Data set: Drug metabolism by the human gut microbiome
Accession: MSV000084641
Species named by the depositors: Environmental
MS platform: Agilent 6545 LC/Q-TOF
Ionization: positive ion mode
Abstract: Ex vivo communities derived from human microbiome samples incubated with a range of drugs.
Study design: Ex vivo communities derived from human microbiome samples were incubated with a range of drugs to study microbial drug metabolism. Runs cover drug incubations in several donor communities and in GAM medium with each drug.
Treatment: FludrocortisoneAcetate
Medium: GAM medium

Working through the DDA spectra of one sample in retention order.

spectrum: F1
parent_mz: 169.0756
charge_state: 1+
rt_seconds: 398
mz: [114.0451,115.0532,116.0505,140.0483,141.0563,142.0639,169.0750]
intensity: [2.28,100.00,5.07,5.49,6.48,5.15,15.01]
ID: Norharman, C11H8N2, [M+H]+, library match (level 2). SMILES c1ccc2c(c1)[nH]c1cnccc12.
Peaks: 115.0532 = C9H7+; 140.0483 = C10H6N+; 142.0639 = C10H8N+; 169.0750 = C11H9N2+ (precursor)

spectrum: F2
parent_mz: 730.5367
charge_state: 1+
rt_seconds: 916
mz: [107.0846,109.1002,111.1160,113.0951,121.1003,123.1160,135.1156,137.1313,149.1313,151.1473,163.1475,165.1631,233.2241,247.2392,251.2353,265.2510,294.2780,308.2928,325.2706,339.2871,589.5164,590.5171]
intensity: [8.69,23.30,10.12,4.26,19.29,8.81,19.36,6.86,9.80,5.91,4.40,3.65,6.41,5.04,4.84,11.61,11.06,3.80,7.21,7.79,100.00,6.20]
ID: Fragments are those of a phosphatidylethanolamine. Mass fits PE 35:2, C40H76NO8P, as [M+H]+.
Peaks: 107.0846 = C8H11+; 109.1002 = C8H13+; 111.1160 = C8H15+; 113.0951 = C7H13O+; 121.1003 = C9H13+; 123.1160 = C9H15+; 135.1156 = C10H15+; 137.1313 = C10H17+; 149.1313 = C11H17+; 151.1473 = C11H19+; 163.1475 = C12H19+; 233.2241 = C17H29+; 247.2392 = C18H31+; 251.2353 = C17H31O+; 265.2510 = C18H33O+; 294.2780 = C19H36NO+; 325.2706 = C20H37O3+; 339.2871 = C21H39O3+; 589.5164 = C38H69O4+

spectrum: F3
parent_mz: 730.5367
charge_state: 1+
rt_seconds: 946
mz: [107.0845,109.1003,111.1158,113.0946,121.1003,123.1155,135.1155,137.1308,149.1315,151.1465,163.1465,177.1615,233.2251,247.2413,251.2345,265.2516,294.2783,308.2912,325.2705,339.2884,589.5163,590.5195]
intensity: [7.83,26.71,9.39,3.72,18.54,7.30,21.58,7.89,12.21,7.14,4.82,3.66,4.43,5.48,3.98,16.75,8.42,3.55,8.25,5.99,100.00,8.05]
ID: [M+H]+ of PE 35:2, C40H76NO8P (rule-based lipid annotation).
Peaks: 107.0845 = C8H11+; 109.1003 = C8H13+; 111.1158 = C8H15+; 121.1003 = C9H13+; 123.1155 = C9H15+; 135.1155 = C10H15+; 137.1308 = C10H17+; 149.1315 = C11H17+; 151.1465 = C11H19+; 163.1465 = C12H19+; 233.2251 = C17H29+; 247.2413 = C18H31+; 265.2516 = C18H33O+; 294.2783 = C19H36NO+; 325.2705 = C20H37O3+; 339.2884 = C21H39O3+; 589.5163 = C38H69O4+

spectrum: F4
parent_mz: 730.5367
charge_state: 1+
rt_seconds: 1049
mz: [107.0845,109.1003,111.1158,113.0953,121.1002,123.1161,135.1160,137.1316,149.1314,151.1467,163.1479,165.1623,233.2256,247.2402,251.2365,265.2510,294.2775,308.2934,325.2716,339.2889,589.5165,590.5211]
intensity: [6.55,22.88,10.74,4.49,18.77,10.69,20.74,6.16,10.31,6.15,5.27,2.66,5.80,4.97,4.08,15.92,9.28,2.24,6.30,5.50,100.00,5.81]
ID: PE 35:2, C40H76NO8P, [M+H]+; phosphatidylethanolamine by its class-specific fragments. Only the total of carbons and double bonds is known.
Peaks: 107.0845 = C8H11+; 109.1003 = C8H13+; 111.1158 = C8H15+; 113.0953 = C7H13O+; 121.1002 = C9H13+; 123.1161 = C9H15+; 135.1160 = C10H15+; 137.1316 = C10H17+; 149.1314 = C11H17+; 151.1467 = C11H19+; 163.1479 = C12H19+; 233.2256 = C17H29+; 247.2402 = C18H31+; 251.2365 = C17H31O+; 265.2510 = C18H33O+; 294.2775 = C19H36NO+; 325.2716 = C20H37O3+; 339.2889 = C21H39O3+; 589.5165 = C38H69O4+

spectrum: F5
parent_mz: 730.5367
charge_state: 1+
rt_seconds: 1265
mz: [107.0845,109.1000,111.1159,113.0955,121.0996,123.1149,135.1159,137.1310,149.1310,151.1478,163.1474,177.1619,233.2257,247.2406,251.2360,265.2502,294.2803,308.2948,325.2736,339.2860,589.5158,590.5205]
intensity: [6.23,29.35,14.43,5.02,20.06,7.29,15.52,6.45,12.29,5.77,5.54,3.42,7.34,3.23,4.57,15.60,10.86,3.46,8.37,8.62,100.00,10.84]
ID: [M+H]+ of PE 35:2, C40H76NO8P (rule-based lipid annotation).
Peaks: 107.0845 = C8H11+; 109.1000 = C8H13+; 111.1159 = C8H15+; 113.0955 = C7H13O+; 121.0996 = C9H13+; 135.1159 = C10H15+; 137.1310 = C10H17+; 149.1310 = C11H17+; 151.1478 = C11H19+; 163.1474 = C12H19+; 233.2257 = C17H29+; 251.2360 = C17H31O+; 265.2502 = C18H33O+; 294.2803 = C19H36NO+; 325.2736 = C20H37O3+; 339.2860 = C21H39O3+; 589.5158 = C38H69O4+
